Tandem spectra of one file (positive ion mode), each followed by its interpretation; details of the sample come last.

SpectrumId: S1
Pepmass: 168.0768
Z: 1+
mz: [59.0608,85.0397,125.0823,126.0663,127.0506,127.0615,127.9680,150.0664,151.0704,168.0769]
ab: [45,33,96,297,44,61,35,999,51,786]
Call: Ion C7H10N3O2+, likely [M+H]+ of C7H9N3O2; structure open. Elutes at 426 s.
Assigned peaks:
  59.0608: C2H7N2+
  126.0663: C5H8N3O+ loss of C2H2O
  127.0506: C5H7N2O2+ loss of C2H3N
  150.0664: C7H8N3O+ loss of H2O
  168.0769: precursor
Chance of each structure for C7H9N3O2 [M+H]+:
  N-(6-methoxypyrimidin-4-yl)acetamide, COc1cc(NC(C)=O)ncn1 0.06
  CC(=O)c1c(N)nc(C)[nH]c1=O (in silico) 0.04
  N-(2-methyl-6-oxo-1H-pyrimidin-4-yl)acetamide, CC(=O)Nc1cc(=O)[nH]c(C)n1 (in silico) 0.03
  other 0.87

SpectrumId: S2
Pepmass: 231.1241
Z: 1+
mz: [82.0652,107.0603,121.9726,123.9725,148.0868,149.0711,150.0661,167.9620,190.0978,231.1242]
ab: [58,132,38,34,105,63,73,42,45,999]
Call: Ion formula C12H15N4O+; adduct and structure open. Elutes at 426 s.
Assigned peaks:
  82.0652: C5H8N+
  107.0603: C6H7N2+
  148.0868: C8H10N3+ loss of C4H5NO
  149.0711: C8H9N2O+ loss of C4H6N2
  150.0661: C7H8N3O+ loss of C5H7N
  190.0978: C10H12N3O+ loss of C2H3N
  231.1242: precursor

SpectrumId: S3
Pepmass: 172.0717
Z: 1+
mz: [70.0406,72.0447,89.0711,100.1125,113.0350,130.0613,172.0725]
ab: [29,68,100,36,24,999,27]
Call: Ion C6H10N3O3+, likely [M+H]+ of C6H9N3O3; structure open. Elutes at 429 s.
Assigned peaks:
  72.0447: C3H6NO+
  89.0711: C3H9N2O+ loss of C3HNO2
  130.0613: C4H8N3O2+ loss of C2H2O
  172.0725: precursor
Chance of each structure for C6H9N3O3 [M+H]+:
  1-[2-(nitromethylidene)imidazolidin-1-yl]ethanone, CC(=O)N1CCNC1=C[N+](=O)[O-] 0.11
  other 0.89

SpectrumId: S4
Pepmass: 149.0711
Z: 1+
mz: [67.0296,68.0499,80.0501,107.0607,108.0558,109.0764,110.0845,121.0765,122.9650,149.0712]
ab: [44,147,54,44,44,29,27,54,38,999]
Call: Ion formula C8H9N2O+; adduct and structure open. Elutes at 430 s.
Assigned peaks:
  67.0296: C3H3N2+ loss of C5H6O
  68.0499: C4H6N+ loss of C4H3NO
  80.0501: C5H6N+ loss of C3H3NO
  107.0607: C6H7N2+ loss of C2H2O
  121.0765: C7H9N2+ loss of CO
  149.0712: precursor

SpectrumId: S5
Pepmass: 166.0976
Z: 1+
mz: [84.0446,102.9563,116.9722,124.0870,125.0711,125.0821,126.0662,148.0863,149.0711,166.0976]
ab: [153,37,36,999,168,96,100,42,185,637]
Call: Ion formula C8H12N3O+; adduct and structure open. Elutes at 433 s.
Assigned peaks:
  84.0446: C4H6NO+ loss of C4H6N2
  124.0870: C6H10N3+ loss of C2H2O
  125.0711: C6H9N2O+ loss of C2H3N
  126.0662: C5H8N3O+ loss of C3H4
  148.0863: C8H10N3+ loss of H2O
  149.0711: C8H9N2O+ loss of NH3
  166.0976: precursor

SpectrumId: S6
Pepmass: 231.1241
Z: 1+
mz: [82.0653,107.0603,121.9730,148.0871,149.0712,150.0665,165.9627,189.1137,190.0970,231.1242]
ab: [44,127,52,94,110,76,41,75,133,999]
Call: Ion formula C12H15N4O+; adduct and structure open. Elutes at 437 s.
Assigned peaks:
  82.0653: C5H8N+
  107.0603: C6H7N2+
  148.0871: C8H10N3+ loss of C4H5NO
  149.0712: C8H9N2O+ loss of C4H6N2
  150.0665: C7H8N3O+ loss of C5H7N
  189.1137: C10H13N4+ loss of C2H2O
  190.0970: C10H12N3O+ loss of C2H3N
  231.1242: precursor

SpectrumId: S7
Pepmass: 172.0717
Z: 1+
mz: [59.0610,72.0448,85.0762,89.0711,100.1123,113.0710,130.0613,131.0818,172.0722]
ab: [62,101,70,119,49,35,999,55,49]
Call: Ion C6H10N3O3+, likely [M+H]+ of C6H9N3O3; structure open. Elutes at 441 s.
Assigned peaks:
  59.0610: C2H7N2+
  72.0448: C3H6NO+
  85.0762: C4H9N2+ loss of C2HNO3
  89.0711: C3H9N2O+ loss of C3HNO2
  130.0613: C4H8N3O2+ loss of C2H2O
  172.0722: precursor
Chance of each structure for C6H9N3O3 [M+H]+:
  CC(=O)NC1CNC(=O)NC1=O (in silico) 0.09
  N-(4-methyl-2,5-dioxoimidazolidin-4-yl)acetamide, CC(=O)NC1(C)NC(=O)NC1=O 0.08
  N-[(2,5-dioxoimidazolidin-4-yl)methyl]acetamide, CC(=O)NCC1NC(=O)NC1=O 0.07
  N-(3-methyl-2,5-dioxoimidazolidin-4-yl)acetamide, CC(=O)NC1C(=O)NC(=O)N1C 0.05
  other 0.71

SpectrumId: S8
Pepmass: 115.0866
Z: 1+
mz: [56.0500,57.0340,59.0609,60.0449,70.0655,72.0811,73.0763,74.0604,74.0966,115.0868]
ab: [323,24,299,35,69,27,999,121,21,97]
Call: Ion C5H11N2O+, likely [M+H]+ of C5H10N2O; structure open. Elutes at 447 s.
Assigned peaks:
  56.0500: C3H6N+ loss of C2H5NO
  59.0609: C2H7N2+ loss of C3H4O
  70.0655: C4H8N+ loss of CH3NO
  73.0763: C3H9N2+ loss of C2H2O
  74.0604: C3H8NO+ loss of C2H3N
  115.0868: precursor
Chance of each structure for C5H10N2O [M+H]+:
  N-(1-aminopropylidene)acetamide, CCC(N)=NC(C)=O 0.10
  N-ethanimidoyl-N-methylacetamide, CC(=N)N(C)C(C)=O 0.05
  other 0.85

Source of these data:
Instrument: Q Exactive
Run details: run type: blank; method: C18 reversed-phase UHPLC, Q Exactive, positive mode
Data set: EMP 500 Metabolomics
Repository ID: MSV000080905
